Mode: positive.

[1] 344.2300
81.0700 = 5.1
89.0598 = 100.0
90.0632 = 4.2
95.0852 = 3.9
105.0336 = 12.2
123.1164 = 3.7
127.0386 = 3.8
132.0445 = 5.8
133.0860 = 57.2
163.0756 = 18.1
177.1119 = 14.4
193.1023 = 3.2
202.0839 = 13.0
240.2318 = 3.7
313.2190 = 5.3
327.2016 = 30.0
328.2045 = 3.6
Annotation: heptaethylene glycol, OCCOCCOCCOCCOCCOCCOCCO or a close isomer (C14H30O8, [M+NH4]+). Confidence 0.94. Retention time: 356 s.
Candidates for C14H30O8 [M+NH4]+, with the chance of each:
  heptaethylene glycol, OCCOCCOCCOCCOCCOCCOCCO 46%
  something else 54%
Peaks:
  327.2016 = C14H31O8+ (NH3 lost)
  177.1119 = C8H17O4+
  163.0756 = C10H11O2+
  133.0860 = C6H13O3+
  105.0336 = C7H5O+
  89.0598 = C4H9O2+
  81.0700 = C6H9+

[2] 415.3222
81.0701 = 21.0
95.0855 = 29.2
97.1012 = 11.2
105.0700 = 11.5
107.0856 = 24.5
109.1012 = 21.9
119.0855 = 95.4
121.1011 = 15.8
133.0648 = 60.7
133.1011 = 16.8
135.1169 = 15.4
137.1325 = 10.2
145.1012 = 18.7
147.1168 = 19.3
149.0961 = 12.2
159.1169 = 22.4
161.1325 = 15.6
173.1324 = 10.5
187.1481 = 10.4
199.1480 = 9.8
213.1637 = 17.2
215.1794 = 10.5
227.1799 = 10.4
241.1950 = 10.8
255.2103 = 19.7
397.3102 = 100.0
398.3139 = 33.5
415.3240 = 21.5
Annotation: Ion formula C27H43O3+; adduct and structure open. Class: Steroids and steroid derivatives. Confidence 1.00. Retention time: 301 s.
Peaks:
  415.3240 = C27H43O3+ precursor
  397.3102 = C27H41O2+ (H2O lost)
  255.2103 = C19H27+
  241.1950 = C18H25+
  227.1799 = C17H23+
  215.1794 = C16H23+
  213.1637 = C16H21+
  199.1480 = C15H19+
  187.1481 = C14H19+
  173.1324 = C13H17+
  161.1325 = C12H17+
  159.1169 = C12H15+
  149.0961 = C10H13O+
  147.1168 = C11H15+
  145.1012 = C11H13+
  137.1325 = C10H17+
  135.1169 = C10H15+
  133.1011 = C10H13+
  133.0648 = C9H9O+
  119.0855 = C9H11+
  109.1012 = C8H13+
  107.0856 = C8H11+
  105.0700 = C8H9+
  97.1012 = C7H13+
  95.0855 = C7H11+
  81.0701 = C6H9+

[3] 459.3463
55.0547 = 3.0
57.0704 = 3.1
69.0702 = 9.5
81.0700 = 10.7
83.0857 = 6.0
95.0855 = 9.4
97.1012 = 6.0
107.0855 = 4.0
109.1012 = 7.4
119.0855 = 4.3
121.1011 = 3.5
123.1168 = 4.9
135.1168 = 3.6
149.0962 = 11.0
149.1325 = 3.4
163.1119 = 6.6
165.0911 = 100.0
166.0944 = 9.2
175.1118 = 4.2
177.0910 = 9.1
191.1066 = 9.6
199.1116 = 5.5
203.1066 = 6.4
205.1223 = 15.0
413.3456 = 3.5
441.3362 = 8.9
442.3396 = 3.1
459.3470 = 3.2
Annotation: Ion formula C29H47O4+; adduct and structure open. Confidence 1.00. Retention time: 338 s.
Peaks:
  459.3470 = C29H47O4+ precursor
  441.3362 = C29H45O3+ (H2O lost)
  205.1223 = C13H17O2+
  203.1066 = C13H15O2+
  199.1116 = C14H15O+
  191.1066 = C12H15O2+
  177.0910 = C11H13O2+
  175.1118 = C12H15O+
  165.0911 = C10H13O2+
  163.1119 = C11H15O+
  149.0962 = C10H13O+
  123.1168 = C9H15+
  119.0855 = C9H11+
  109.1012 = C8H13+
  107.0855 = C8H11+
  97.1012 = C7H13+
  95.0855 = C7H11+
  83.0857 = C6H11+
  81.0700 = C6H9+
  69.0702 = C5H9+

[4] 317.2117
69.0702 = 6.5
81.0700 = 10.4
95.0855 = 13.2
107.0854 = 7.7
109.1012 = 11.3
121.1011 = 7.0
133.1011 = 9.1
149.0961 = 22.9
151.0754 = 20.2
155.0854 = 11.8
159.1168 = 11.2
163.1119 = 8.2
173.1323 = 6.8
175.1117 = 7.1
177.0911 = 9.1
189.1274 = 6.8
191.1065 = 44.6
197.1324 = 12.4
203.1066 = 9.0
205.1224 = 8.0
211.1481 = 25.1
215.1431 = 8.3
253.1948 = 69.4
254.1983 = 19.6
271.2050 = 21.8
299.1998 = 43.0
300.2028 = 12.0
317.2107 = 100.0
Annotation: Ion formula C20H29O3+; adduct and structure open. Confidence 1.00. Retention time: 301 s.
Candidates, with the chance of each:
  CC(C)c1ccc2c(c1)C(O)CC1C(C)(C(=O)O)CCCC21C as [M+H]+ 18%
  CC(C)C1(O)C=C2C(=O)CC3C(C)(C(=O)O)CCCC3(C)C2CC1 as [M+H-H2O]+ 6%
  CC(C)C1=CCC2C(=CCC3C(C)(C(=O)O)CCCC23C)C1=O as [M+H]+ 4%
  something else 72%
Peaks:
  317.2107 = C20H29O3+ precursor
  299.1998 = C20H27O2+ (H2O lost)
  271.2050 = C19H27O+ (CH2O2 lost)
  253.1948 = C19H25+ (CH2O2 + H2O lost)
  215.1431 = C15H19O+
  211.1481 = C16H19+
  205.1224 = C13H17O2+
  203.1066 = C13H15O2+
  197.1324 = C15H17+
  191.1065 = C12H15O2+
  189.1274 = C13H17O+
  177.0911 = C11H13O2+
  175.1117 = C12H15O+
  173.1323 = C13H17+
  163.1119 = C11H15O+
  159.1168 = C12H15+
  155.0854 = C12H11+
  151.0754 = C9H11O2+
  149.0961 = C10H13O+
  133.1011 = C10H13+
  109.1012 = C8H13+
  107.0854 = C8H11+
  95.0855 = C7H11+
  81.0700 = C6H9+
  69.0702 = C5H9+

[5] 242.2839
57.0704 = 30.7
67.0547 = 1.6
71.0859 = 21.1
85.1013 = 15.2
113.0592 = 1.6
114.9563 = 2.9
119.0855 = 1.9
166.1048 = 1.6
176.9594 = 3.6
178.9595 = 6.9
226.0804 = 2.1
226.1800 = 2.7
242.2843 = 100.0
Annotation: Ion formula C16H36N+; adduct and structure open. Confidence 1.00. Retention time: 352 s.
Peaks:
  242.2843 = C16H36N+ precursor
  85.1013 = C6H13+
  71.0859 = C5H11+
  57.0704 = C4H9+

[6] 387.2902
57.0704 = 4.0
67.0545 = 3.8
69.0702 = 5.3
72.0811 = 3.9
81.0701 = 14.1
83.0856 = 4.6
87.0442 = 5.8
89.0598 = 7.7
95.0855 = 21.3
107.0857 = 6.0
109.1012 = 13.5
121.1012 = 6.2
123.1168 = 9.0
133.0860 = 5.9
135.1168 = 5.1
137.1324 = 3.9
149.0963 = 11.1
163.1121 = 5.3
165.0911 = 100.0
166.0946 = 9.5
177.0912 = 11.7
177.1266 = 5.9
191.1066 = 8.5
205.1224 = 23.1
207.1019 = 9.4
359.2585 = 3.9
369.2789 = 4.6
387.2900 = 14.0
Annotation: Ion formula C25H39O3+; adduct and structure open. Confidence 0.98. Retention time: 328 s.
Peaks:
  387.2900 = C25H39O3+ precursor
  369.2789 = C25H37O2+ (H2O lost)
  207.1019 = C12H15O3+
  205.1224 = C13H17O2+
  191.1066 = C12H15O2+
  177.1266 = C12H17O+
  177.0912 = C11H13O2+
  165.0911 = C10H13O2+
  163.1121 = C11H15O+
  149.0963 = C10H13O+
  135.1168 = C10H15+
  123.1168 = C9H15+
  109.1012 = C8H13+
  107.0857 = C8H11+
  95.0855 = C7H11+
  87.0442 = C4H7O2+
  83.0856 = C6H11+
  81.0701 = C6H9+
  69.0702 = C5H9+
  57.0704 = C4H9+

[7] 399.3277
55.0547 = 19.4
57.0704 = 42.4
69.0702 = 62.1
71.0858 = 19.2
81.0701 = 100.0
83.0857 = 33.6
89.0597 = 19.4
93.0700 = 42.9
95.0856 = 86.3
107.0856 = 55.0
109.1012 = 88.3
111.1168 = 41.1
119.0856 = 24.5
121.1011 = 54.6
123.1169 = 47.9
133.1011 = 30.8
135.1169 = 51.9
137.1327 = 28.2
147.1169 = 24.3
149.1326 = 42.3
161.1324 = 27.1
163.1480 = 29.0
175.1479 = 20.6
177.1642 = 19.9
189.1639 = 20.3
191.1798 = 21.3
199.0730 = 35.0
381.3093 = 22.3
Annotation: Ion formula C27H43O2+; adduct and structure open. Confidence 0.98. Retention time: 337 s.
Peaks:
  191.1798 = C14H23+
  189.1639 = C14H21+
  177.1642 = C13H21+
  175.1479 = C13H19+
  163.1480 = C12H19+
  161.1324 = C12H17+
  149.1326 = C11H17+
  147.1169 = C11H15+
  137.1327 = C10H17+
  135.1169 = C10H15+
  133.1011 = C10H13+
  123.1169 = C9H15+
  119.0856 = C9H11+
  111.1168 = C8H15+
  109.1012 = C8H13+
  107.0856 = C8H11+
  95.0856 = C7H11+
  93.0700 = C7H9+
  83.0857 = C6H11+
  81.0701 = C6H9+
  71.0858 = C5H11+
  69.0702 = C5H9+
  57.0704 = C4H9+
  55.0547 = C4H7+

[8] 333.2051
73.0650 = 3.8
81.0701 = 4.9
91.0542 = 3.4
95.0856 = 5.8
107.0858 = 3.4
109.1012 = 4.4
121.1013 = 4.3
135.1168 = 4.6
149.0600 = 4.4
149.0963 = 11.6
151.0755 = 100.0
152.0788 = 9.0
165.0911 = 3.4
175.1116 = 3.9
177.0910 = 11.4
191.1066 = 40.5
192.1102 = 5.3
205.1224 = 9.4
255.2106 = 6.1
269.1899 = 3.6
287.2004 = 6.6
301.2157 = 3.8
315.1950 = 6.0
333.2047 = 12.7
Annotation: Ion formula C20H29O4+; adduct and structure open. Confidence 1.00. Retention time: 295 s.
Peaks:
  333.2047 = C20H29O4+ precursor
  315.1950 = C20H27O3+ (H2O lost)
  287.2004 = C19H27O2+ (CH2O2 lost)
  255.2106 = C19H27+ (CH2O4 lost)
  205.1224 = C13H17O2+
  191.1066 = C12H15O2+
  177.0910 = C11H13O2+
  151.0755 = C9H11O2+
  149.0963 = C10H13O+
  149.0600 = C9H9O2+
  135.1168 = C10H15+
  109.1012 = C8H13+
  95.0856 = C7H11+
  81.0701 = C6H9+

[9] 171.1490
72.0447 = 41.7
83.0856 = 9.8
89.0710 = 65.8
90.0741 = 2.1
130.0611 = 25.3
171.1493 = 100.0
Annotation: Ion C9H19N2O+, likely [M+H]+ of C9H18N2O; structure open. Confidence 0.91. Retention time: 372 s.
Candidates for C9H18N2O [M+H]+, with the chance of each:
  3-Cyclohexyl-1,1-dimethylurea, CN(C)C(=O)NC1CCCCC1 10%
  something else 90%
Peaks:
  171.1493 = C9H19N2O+ precursor
  89.0710 = C3H9N2O+ (C6H10 lost)
  83.0856 = C6H11+ (C3H8N2O lost)
  72.0447 = C3H6NO+ (C6H13N lost)

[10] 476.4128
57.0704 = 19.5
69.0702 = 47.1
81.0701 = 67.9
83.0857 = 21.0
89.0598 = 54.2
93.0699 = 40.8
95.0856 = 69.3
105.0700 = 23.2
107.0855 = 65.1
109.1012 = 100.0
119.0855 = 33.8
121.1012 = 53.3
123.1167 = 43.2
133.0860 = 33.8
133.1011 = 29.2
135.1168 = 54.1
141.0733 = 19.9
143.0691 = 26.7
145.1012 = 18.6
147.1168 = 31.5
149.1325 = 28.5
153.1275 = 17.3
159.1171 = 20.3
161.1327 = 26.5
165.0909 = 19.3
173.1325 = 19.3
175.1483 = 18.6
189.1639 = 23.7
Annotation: Ion C30H54NO3+, likely [M+NH4]+ of C30H50O3; structure open. Class: Prenol lipids. Confidence 0.93. Retention time: 336 s.
Peaks:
  189.1639 = C14H21+
  175.1483 = C13H19+
  173.1325 = C13H17+
  165.0909 = C10H13O2+
  161.1327 = C12H17+
  159.1171 = C12H15+
  153.1275 = C10H17O+
  149.1325 = C11H17+
  147.1168 = C11H15+
  145.1012 = C11H13+
  135.1168 = C10H15+
  133.1011 = C10H13+
  123.1167 = C9H15+
  119.0855 = C9H11+
  109.1012 = C8H13+
  107.0855 = C8H11+
  105.0700 = C8H9+
  95.0856 = C7H11+
  93.0699 = C7H9+
  83.0857 = C6H11+
  81.0701 = C6H9+
  69.0702 = C5H9+
  57.0704 = C4H9+

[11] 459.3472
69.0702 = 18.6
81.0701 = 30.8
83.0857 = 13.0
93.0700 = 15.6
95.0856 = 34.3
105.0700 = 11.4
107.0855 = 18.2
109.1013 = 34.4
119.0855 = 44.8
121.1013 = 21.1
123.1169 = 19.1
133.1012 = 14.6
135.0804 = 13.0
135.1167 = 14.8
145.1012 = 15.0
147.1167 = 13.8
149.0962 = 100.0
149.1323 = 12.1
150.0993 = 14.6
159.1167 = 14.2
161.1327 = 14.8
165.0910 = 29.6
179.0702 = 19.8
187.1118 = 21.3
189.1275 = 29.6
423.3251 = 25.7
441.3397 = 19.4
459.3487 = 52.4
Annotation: Formula C29H46O4 ([M+H]+), rings plus double bonds: 7. No structure assigned. Retention time: 305 s.
Peaks:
  459.3487 = C29H47O4+ precursor
  441.3397 = C29H45O3+ (H2O lost)
  423.3251 = C29H43O2+ (2 H2O lost)
  189.1275 = C13H17O+
  187.1118 = C13H15O+
  179.0702 = C10H11O3+
  165.0910 = C10H13O2+
  161.1327 = C12H17+
  159.1167 = C12H15+
  149.1323 = C11H17+
  149.0962 = C10H13O+
  147.1167 = C11H15+
  145.1012 = C11H13+
  135.1167 = C10H15+
  135.0804 = C9H11O+
  133.1012 = C10H13+
  123.1169 = C9H15+
  119.0855 = C9H11+
  109.1013 = C8H13+
  107.0855 = C8H11+
  105.0700 = C8H9+
  95.0856 = C7H11+
  93.0700 = C7H9+
  83.0857 = C6H11+
  81.0701 = C6H9+
  69.0702 = C5H9+

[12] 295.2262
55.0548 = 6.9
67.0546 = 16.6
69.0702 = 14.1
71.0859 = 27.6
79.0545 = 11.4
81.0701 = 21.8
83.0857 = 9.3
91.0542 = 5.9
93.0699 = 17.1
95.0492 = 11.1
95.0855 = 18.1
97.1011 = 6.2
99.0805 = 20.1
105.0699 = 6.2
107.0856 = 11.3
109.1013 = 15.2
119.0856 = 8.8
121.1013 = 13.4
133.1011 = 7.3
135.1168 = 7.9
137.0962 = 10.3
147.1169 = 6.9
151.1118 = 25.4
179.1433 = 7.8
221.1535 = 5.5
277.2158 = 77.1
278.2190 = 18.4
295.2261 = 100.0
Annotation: Ion formula C18H31O3+; adduct and structure open. Class: Fatty Acyls. Confidence 1.00. Retention time: 304 s.
Peaks:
  295.2261 = C18H31O3+ precursor
  277.2158 = C18H29O2+ (H2O lost)
  221.1535 = C14H21O2+ (C4H10O lost)
  179.1433 = C12H19O+
  151.1118 = C10H15O+
  147.1169 = C11H15+
  137.0962 = C9H13O+
  135.1168 = C10H15+
  133.1011 = C10H13+
  119.0856 = C9H11+
  109.1013 = C8H13+
  107.0856 = C8H11+
  105.0699 = C8H9+
  99.0805 = C6H11O+
  97.1011 = C7H13+
  95.0855 = C7H11+
  95.0492 = C6H7O+
  93.0699 = C7H9+
  91.0542 = C7H7+
  83.0857 = C6H11+
  81.0701 = C6H9+
  79.0545 = C6H7+
  71.0859 = C5H11+
  69.0702 = C5H9+
  67.0546 = C5H7+
  55.0548 = C4H7+

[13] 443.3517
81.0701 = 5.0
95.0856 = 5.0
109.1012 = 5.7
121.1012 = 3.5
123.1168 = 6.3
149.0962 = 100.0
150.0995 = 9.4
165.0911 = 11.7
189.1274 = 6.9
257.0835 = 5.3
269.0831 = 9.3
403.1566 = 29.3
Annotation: Ion formula C29H47O3+; adduct and structure open. Class: Prenol lipids. Confidence 0.99. Retention time: 307 s.
Peaks:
  189.1274 = C13H17O+
  165.0911 = C10H13O2+
  149.0962 = C10H13O+
  123.1168 = C9H15+
  109.1012 = C8H13+
  95.0856 = C7H11+
  81.0701 = C6H9+

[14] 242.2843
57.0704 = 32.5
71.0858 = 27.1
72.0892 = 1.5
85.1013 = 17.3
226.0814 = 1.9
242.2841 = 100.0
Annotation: Ion formula C16H36N+; adduct and structure open. Class: Organonitrogen compounds. May be an in-source fragment. Confidence 1.00. Retention time: 341 s.
Peaks:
  242.2841 = C16H36N+ precursor
  85.1013 = C6H13+
  71.0858 = C5H11+
  57.0704 = C4H9+

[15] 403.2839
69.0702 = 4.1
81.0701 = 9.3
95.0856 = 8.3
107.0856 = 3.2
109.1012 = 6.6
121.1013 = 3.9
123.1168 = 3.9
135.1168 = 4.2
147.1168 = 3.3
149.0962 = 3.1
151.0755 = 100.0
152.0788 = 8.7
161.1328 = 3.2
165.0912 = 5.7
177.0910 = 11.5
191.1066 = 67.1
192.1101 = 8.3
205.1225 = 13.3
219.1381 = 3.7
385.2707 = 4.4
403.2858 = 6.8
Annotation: Ion formula C25H39O4+; adduct and structure open. Class: Prenol lipids. Confidence 0.99. Retention time: 316 s.
Peaks:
  403.2858 = C25H39O4+ precursor
  205.1225 = C13H17O2+
  191.1066 = C12H15O2+
  177.0910 = C11H13O2+
  165.0912 = C10H13O2+
  151.0755 = C9H11O2+
  135.1168 = C10H15+
  109.1012 = C8H13+
  95.0856 = C7H11+
  81.0701 = C6H9+
  69.0702 = C5H9+

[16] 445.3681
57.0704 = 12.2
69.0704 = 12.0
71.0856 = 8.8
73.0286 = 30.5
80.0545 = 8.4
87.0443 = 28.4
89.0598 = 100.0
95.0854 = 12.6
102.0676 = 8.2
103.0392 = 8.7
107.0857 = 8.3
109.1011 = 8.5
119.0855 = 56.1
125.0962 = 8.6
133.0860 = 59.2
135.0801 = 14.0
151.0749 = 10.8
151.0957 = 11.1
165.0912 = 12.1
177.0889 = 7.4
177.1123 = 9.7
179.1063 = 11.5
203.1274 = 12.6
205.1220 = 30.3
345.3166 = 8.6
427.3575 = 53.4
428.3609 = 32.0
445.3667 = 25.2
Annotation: Ion formula C29H49O3+; adduct and structure open. Confidence 0.97. Retention time: 363 s.
Candidates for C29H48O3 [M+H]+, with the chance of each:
  CC(C)=CCCC(C)CCCC(C)CCCC(C)(O)CCC1=C(C)C(=O)C(C)=C(C)C1=O 7%
  Cc1c(C)c2c(c(C=O)c1O)CCC(C)(CCCC(C)CCCC(C)CCCC(C)C)O2 4%
  something else 89%
Peaks:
  445.3667 = C29H49O3+ precursor
  427.3575 = C29H47O2+ (H2O lost)
  345.3166 = C24H41O+
  205.1220 = C13H17O2+
  179.1063 = C11H15O2+
  165.0912 = C10H13O2+
  151.0749 = C9H11O2+
  135.0801 = C9H11O+
  125.0962 = C8H13O+
  119.0855 = C9H11+
  109.1011 = C8H13+
  107.0857 = C8H11+
  103.0392 = C4H7O3+
  95.0854 = C7H11+
  87.0443 = C4H7O2+
  73.0286 = C3H5O2+
  71.0856 = C5H11+
  69.0704 = C5H9+
  57.0704 = C4H9+

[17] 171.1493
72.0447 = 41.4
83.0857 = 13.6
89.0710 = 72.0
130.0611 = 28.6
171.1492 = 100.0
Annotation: Ion C9H19N2O+, likely [M+H]+ of C9H18N2O; structure open. Confidence 0.91. Retention time: 361 s.
Candidates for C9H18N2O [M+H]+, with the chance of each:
  3-Cyclohexyl-1,1-dimethylurea, CN(C)C(=O)NC1CCCCC1 10%
  something else 90%
Peaks:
  171.1492 = C9H19N2O+ precursor
  89.0710 = C3H9N2O+ (C6H10 lost)
  83.0857 = C6H11+ (C3H8N2O lost)
  72.0447 = C3H6NO+ (C6H13N lost)

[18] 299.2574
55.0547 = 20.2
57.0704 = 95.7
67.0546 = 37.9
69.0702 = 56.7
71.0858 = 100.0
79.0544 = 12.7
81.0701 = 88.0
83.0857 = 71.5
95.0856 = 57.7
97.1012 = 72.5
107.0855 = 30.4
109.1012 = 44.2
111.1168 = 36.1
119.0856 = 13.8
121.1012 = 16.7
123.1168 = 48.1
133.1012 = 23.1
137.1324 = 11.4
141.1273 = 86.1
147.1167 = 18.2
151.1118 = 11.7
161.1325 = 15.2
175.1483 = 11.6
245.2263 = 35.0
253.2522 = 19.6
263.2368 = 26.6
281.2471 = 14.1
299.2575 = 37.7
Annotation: Ion C18H35O3+, likely [M+H]+ of C18H34O3; structure open. Class: Fatty Acyls. Confidence 0.84. Retention time: 328 s.
Candidates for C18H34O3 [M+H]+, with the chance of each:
  9-Oxooctadecanoic acid, CCCCCCCCCC(=O)CCCCCCCC(=O)O 46%
  10-Oxooctadecanoic acid, CCCCCCCCC(=O)CCCCCCCCC(=O)O 5%
  FA 18:1+1O, CCCCCCCCC1OC1CCCCCCCC(=O)O 4%
  something else 45%
Peaks:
  299.2575 = C18H35O3+ precursor
  281.2471 = C18H33O2+ (H2O lost)
  263.2368 = C18H31O+ (2 H2O lost)
  253.2522 = C17H33O+ (CH2O2 lost)
  245.2263 = C18H29+ (3 H2O lost)
  161.1325 = C12H17+
  151.1118 = C10H15O+
  147.1167 = C11H15+
  141.1273 = C9H17O+
  137.1324 = C10H17+
  133.1012 = C10H13+
  123.1168 = C9H15+
  119.0856 = C9H11+
  111.1168 = C8H15+
  109.1012 = C8H13+
  107.0855 = C8H11+
  97.1012 = C7H13+
  95.0856 = C7H11+
  83.0857 = C6H11+
  81.0701 = C6H9+
  79.0544 = C6H7+
  71.0858 = C5H11+
  69.0702 = C5H9+
  67.0546 = C5H7+
  57.0704 = C4H9+
  55.0547 = C4H7+

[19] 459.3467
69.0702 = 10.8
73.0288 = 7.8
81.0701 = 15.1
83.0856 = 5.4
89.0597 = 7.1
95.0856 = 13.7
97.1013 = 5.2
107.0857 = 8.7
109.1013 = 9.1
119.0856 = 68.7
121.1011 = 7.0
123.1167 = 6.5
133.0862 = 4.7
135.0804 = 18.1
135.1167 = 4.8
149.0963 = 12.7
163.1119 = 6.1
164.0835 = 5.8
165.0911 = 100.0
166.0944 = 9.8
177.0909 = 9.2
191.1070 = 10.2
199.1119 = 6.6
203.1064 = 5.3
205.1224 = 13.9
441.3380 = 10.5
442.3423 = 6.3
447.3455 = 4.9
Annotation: Ion formula C29H47O4+; adduct and structure open. Class: Prenol lipids. Confidence 1.00. Retention time: 359 s.
Peaks:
  441.3380 = C29H45O3+ (H2O lost)
  205.1224 = C13H17O2+
  203.1064 = C13H15O2+
  199.1119 = C14H15O+
  191.1070 = C12H15O2+
  177.0909 = C11H13O2+
  165.0911 = C10H13O2+
  163.1119 = C11H15O+
  149.0963 = C10H13O+
  135.1167 = C10H15+
  135.0804 = C9H11O+
  123.1167 = C9H15+
  119.0856 = C9H11+
  109.1013 = C8H13+
  107.0857 = C8H11+
  97.1013 = C7H13+
  95.0856 = C7H11+
  83.0856 = C6H11+
  81.0701 = C6H9+
  73.0288 = C3H5O2+
  69.0702 = C5H9+

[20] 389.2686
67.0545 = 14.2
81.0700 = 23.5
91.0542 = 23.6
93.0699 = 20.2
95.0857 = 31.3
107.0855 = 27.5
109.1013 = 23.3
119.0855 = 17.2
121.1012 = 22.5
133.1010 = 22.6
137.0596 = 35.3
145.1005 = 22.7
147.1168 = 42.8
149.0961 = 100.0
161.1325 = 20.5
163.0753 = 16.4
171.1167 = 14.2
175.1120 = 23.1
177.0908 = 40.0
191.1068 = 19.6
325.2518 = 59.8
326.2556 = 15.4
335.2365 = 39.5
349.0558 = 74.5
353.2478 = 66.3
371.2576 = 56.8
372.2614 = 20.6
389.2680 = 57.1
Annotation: Ion C24H37O4+, likely [M+H]+ of C24H36O4; structure open. Class: Steroids and steroid derivatives. Confidence 0.96. Retention time: 293 s.
Candidates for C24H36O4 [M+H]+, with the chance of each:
  3,12-Diketocholanic acid, CC(CCC(=O)O)C1CCC2C3CCC4CC(=O)CCC4(C)C3CC(=O)C12C 14%
  3,6-Diketocholanic acid, CC(CCC(=O)O)C1CCC2C3CC(=O)C4CC(=O)CCC4(C)C3CCC12C 12%
  3beta-Hydroxy-7-oxochol-5-en-24-oic Acid, CC(CCC(=O)O)C1CCC2C3C(=O)C=C4CC(O)CCC4(C)C3CCC12C 9%
  3beta-Hydroxy-11-oxo-5beta-chol-8-en-24-oic Acid, CC(CCC(=O)O)C1CCC2C3=C(C(=O)CC21C)C1(C)CCC(O)CC1CC3 8%
  CC(CCC(=O)O)C1CCC2C3CCC4CC(=O)C(=O)CC4(C)C3CCC12C 4%
  something else 53%
Peaks:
  389.2680 = C24H37O4+ precursor
  371.2576 = C24H35O3+ (H2O lost)
  353.2478 = C24H33O2+ (2 H2O lost)
  335.2365 = C24H31O+ (3 H2O lost)
  325.2518 = C23H33O+ (CH2O2 + H2O lost)
  191.1068 = C12H15O2+
  177.0908 = C11H13O2+
  175.1120 = C12H15O+
  171.1167 = C13H15+
  163.0753 = C10H11O2+
  161.1325 = C12H17+
  149.0961 = C10H13O+
  147.1168 = C11H15+
  145.1005 = C11H13+
  137.0596 = C8H9O2+
  133.1010 = C10H13+
  119.0855 = C9H11+
  109.1013 = C8H13+
  107.0855 = C8H11+
  95.0857 = C7H11+
  93.0699 = C7H9+
  91.0542 = C7H7+
  81.0700 = C6H9+
  67.0545 = C5H7+

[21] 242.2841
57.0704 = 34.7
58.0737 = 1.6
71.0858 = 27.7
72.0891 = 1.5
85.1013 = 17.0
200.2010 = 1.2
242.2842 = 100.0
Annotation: Ion formula C16H36N+; adduct and structure open. Class: Organonitrogen compounds. Confidence 1.00. Retention time: 330 s.
Peaks:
  242.2842 = C16H36N+ precursor
  85.1013 = C6H13+
  71.0858 = C5H11+
  57.0704 = C4H9+

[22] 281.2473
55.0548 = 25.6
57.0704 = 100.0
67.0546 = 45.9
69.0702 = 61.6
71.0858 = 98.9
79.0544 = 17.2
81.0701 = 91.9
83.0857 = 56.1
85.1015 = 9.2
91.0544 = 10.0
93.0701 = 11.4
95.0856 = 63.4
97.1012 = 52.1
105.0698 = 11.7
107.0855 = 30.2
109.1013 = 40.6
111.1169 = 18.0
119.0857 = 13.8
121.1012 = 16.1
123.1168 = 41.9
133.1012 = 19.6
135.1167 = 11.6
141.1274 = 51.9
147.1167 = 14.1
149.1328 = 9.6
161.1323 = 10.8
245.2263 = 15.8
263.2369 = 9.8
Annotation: Ion formula C18H33O2+; adduct and structure open. This ion alone may not settle the call. Confidence 0.98. Retention time: 328 s.
Peaks:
  263.2369 = C18H31O+ (H2O lost)
  245.2263 = C18H29+ (2 H2O lost)
  149.1328 = C11H17+
  147.1167 = C11H15+
  141.1274 = C9H17O+
  135.1167 = C10H15+
  133.1012 = C10H13+
  123.1168 = C9H15+
  119.0857 = C9H11+
  111.1169 = C8H15+
  109.1013 = C8H13+
  107.0855 = C8H11+
  105.0698 = C8H9+
  97.1012 = C7H13+
  95.0856 = C7H11+
  93.0701 = C7H9+
  91.0544 = C7H7+
  85.1015 = C6H13+
  83.0857 = C6H11+
  81.0701 = C6H9+
  79.0544 = C6H7+
  71.0858 = C5H11+
  69.0702 = C5H9+
  67.0546 = C5H7+
  57.0704 = C4H9+
  55.0548 = C4H7+

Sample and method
Source: Rattus norvegicus
MS platform: Q Exactive
Preparation in this study: Fecal pellets (50 mg) extracted with 50% MeOH, bead homogenized, lyophilized, resuspended in 50% MeOH; Vanquish UHPLC Kinetex C18, Q Exactive, positive mode, MS/MS.
Material: feces
Study: ONR RatStudy
Keywords: Sleep Deprivation
